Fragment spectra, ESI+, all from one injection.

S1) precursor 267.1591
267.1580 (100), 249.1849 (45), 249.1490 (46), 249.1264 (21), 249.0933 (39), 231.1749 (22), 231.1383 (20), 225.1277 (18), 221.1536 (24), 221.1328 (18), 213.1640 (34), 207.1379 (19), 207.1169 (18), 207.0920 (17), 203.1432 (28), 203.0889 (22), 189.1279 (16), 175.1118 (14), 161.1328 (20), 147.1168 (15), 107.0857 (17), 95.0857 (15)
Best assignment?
Ion formula C15H23O4+; adduct and structure open. Estimated probability 1.00. Elutes at 16.1 min.
Structure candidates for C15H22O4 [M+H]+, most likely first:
  CC(C(=O)O)=C1CCC2(C)CCC(O)C(C)C2C1=O: 0.10
  other: 0.90

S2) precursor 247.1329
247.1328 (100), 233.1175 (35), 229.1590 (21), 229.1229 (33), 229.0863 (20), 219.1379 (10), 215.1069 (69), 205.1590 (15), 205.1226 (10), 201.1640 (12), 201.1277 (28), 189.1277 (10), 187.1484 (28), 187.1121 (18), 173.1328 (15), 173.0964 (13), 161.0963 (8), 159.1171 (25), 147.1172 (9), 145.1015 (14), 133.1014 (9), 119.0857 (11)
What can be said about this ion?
Ion formula C15H19O3+; adduct and structure open. Estimated probability 1.00. Elutes at 16.1 min.

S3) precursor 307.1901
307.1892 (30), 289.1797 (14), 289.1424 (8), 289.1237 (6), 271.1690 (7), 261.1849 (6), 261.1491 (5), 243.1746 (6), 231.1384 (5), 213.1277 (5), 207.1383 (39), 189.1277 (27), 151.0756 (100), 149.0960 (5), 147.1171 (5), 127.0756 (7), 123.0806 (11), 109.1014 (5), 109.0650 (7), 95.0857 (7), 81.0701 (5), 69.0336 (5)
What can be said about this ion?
Ion formula C18H27O4+; adduct and structure open. Estimated probability 1.00. Elutes at 16.1 min.

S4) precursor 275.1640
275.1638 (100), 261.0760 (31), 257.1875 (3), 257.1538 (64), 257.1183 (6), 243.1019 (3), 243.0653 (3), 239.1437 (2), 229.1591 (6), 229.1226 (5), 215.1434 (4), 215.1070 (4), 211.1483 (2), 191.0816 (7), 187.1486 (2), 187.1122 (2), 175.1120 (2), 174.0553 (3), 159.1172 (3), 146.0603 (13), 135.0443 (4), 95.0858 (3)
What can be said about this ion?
Ion formula C17H23O3+; adduct and structure open. Estimated probability 0.99. Elutes at 16.1 min.

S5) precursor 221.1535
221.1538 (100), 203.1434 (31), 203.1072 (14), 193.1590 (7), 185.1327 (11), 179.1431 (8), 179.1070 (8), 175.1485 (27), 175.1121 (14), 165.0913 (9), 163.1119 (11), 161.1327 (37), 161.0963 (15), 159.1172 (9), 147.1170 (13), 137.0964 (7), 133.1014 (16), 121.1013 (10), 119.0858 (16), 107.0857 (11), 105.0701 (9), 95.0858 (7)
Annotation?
Ion formula C14H21O2+; adduct and structure open. Estimated probability 1.00. Elutes at 16.1 min.

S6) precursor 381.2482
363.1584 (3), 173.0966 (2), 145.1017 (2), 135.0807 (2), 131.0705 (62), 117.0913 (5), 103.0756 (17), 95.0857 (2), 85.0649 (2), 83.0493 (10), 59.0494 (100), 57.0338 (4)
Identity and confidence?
Ion C18H37O8+, likely [M+H]+ of C18H36O8; structure open. Estimated probability 0.94. Elutes at 16.1 min.
Structure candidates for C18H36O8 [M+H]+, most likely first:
  CC(O)COC(C)COC(C)COC(C)COC(C)COC(C)C(=O)O (in silico): 0.18
  CC(O)COC(C)COC(C)COC(C)C(=O)OC(C)COC(C)CO: 0.05
  CC(O)COC(C)COC(C)COC(C)COC(C)COCCC(=O)O: 0.03
  other: 0.74

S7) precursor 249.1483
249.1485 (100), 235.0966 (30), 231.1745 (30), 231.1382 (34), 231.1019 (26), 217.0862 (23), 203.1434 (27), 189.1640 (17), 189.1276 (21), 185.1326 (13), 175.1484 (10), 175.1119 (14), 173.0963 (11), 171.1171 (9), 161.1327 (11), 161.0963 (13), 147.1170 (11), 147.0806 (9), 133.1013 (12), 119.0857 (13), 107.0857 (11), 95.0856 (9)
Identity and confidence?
Ion formula C15H21O3+; adduct and structure open. Estimated probability 1.00. Elutes at 16.2 min.
Structure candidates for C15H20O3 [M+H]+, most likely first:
  Terrecyclic Acid, C=C1C(=O)CC2C3CCC(C(=O)O)C12CC3(C)C: 0.22
  other: 0.78

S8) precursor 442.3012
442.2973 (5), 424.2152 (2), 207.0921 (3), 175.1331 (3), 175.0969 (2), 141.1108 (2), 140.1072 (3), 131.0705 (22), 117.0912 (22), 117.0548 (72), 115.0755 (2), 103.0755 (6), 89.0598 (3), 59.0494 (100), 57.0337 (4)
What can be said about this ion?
Ion C20H44NO9+, likely [M+NH4]+ of C20H40O9; structure open. Estimated probability 0.96. Elutes at 16.2 min.

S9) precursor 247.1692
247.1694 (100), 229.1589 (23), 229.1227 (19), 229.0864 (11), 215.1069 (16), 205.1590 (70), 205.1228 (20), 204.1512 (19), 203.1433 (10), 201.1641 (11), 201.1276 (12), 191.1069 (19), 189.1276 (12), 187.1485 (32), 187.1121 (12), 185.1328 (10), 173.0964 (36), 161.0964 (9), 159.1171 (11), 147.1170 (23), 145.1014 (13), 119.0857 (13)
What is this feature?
Ion formula C16H23O2+; adduct and structure open. Estimated probability 0.99. Elutes at 16.2 min.

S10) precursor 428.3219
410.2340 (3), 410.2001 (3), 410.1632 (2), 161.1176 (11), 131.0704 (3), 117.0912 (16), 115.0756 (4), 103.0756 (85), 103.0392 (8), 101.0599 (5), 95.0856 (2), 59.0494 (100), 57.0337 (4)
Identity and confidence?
Ion C20H46NO8+, likely [M+NH4]+ of C20H42O8; structure open. Estimated probability 0.96. Elutes at 16.3 min.
Structure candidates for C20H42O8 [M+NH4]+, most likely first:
  CC(O)COC(C)COC(C)COC(C)COC(C)COC(C)COCCO (in silico): 0.13
  CC(CO)OCC(C)OCC(C)OCC(C)OCC(C)OCC(C)OCCO (in silico): 0.04
  other: 0.83

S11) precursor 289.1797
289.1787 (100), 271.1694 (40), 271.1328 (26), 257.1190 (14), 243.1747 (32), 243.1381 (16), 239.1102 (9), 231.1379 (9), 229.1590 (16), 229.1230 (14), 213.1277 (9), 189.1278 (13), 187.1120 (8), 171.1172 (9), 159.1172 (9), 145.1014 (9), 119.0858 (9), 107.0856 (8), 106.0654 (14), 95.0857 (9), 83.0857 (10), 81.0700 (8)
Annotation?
Ion formula C18H25O3+; adduct and structure open. Estimated probability 0.98. Elutes at 16.3 min.

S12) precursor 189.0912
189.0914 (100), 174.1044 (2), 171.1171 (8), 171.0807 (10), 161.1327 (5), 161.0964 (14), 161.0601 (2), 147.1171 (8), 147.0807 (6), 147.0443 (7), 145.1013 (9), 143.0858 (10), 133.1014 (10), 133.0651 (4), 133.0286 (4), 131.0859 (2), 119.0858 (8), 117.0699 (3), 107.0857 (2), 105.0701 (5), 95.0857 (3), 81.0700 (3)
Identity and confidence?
Ion formula C12H13O2+; adduct and structure open. Estimated probability 0.99. Elutes at 16.3 min.

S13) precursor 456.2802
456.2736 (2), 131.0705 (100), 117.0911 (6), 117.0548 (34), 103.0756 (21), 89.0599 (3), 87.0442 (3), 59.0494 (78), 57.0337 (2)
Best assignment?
Ion C20H42NO10+, likely [M+NH4]+ of C20H38O10; structure open. Estimated probability 0.95. Elutes at 16.3 min.

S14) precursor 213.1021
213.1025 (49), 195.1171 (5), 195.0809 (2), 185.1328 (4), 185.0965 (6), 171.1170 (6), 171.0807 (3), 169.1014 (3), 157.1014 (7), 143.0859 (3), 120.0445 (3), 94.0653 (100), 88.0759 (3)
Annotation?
1,3-Diphenylurea, O=C(Nc1ccccc1)Nc1ccccc1; C13H12N2O, [M+H]+. No standard was run. Estimated probability 0.97. Elutes at 16.4 min.
Structure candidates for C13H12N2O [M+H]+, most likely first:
  1,3-Diphenylurea, O=C(Nc1ccccc1)Nc1ccccc1: 0.97
  other: 0.03

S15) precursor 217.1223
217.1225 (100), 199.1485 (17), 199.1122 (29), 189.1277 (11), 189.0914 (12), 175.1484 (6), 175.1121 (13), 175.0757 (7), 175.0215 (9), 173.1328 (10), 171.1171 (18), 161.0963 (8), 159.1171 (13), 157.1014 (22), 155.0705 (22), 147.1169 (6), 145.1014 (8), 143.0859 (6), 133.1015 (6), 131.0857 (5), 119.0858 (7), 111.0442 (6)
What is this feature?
Ion formula C14H17O2+; adduct and structure open. Estimated probability 0.99. Elutes at 16.4 min.

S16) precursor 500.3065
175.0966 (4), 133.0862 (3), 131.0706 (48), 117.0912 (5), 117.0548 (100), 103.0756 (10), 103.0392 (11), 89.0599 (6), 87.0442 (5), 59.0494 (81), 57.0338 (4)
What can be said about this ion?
Ion C22H46NO11+, likely [M+NH4]+ of C22H42O11; structure open. Estimated probability 0.96. Elutes at 16.4 min.

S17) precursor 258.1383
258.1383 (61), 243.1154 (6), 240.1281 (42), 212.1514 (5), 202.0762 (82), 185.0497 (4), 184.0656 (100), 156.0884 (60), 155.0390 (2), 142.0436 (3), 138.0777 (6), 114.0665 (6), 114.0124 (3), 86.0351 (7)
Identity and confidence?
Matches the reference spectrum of Terbutrynesulfoxide. Formula C10H19N5OS, ion [M+H]+, structure CCNc1nc(NC(C)(C)C)nc(S(C)=O)n1. No standard was run, so an isomer is possible. Elutes at 16.4 min.

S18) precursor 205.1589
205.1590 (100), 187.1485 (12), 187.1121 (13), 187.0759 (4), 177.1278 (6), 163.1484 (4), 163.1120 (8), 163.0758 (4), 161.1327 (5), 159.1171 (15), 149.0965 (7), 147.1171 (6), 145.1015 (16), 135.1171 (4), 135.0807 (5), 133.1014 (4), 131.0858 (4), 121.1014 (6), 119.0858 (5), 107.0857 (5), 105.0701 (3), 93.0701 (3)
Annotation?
Ion formula C14H21O+; adduct and structure open. Estimated probability 1.00. Elutes at 16.4 min.

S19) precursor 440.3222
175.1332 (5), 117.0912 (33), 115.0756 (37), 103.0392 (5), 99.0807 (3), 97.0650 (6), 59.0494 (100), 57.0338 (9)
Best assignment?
Ion C21H46NO8+, likely [M+NH4]+ of C21H42O8; structure open. Class: Organooxygen compounds. Estimated probability 1.00. Elutes at 16.5 min.
Structure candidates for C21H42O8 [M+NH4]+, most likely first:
  CC(O)COC(C)COC(C)COC(C)COC(C)COC(C)COCC1CO1 (in silico): 0.10
  CC(=O)COC(C)COC(C)COC(C)COC(C)COC(C)COC(C)CO (in silico): 0.03
  other: 0.87

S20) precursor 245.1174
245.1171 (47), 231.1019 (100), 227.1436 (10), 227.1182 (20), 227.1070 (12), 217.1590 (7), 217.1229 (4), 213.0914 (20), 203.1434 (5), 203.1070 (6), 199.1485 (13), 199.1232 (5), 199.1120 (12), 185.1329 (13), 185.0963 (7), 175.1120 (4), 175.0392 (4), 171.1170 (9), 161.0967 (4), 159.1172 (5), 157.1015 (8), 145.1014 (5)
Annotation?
Ion formula C15H17O3+; adduct and structure open. Estimated probability 1.00. Elutes at 16.5 min.

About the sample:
Instrument: Q Exactive HF
Method: LC-HRMS Q Exactive HF, positive mode
Setting: river, Luxembourg monitoring
Material: river surface water
Extract: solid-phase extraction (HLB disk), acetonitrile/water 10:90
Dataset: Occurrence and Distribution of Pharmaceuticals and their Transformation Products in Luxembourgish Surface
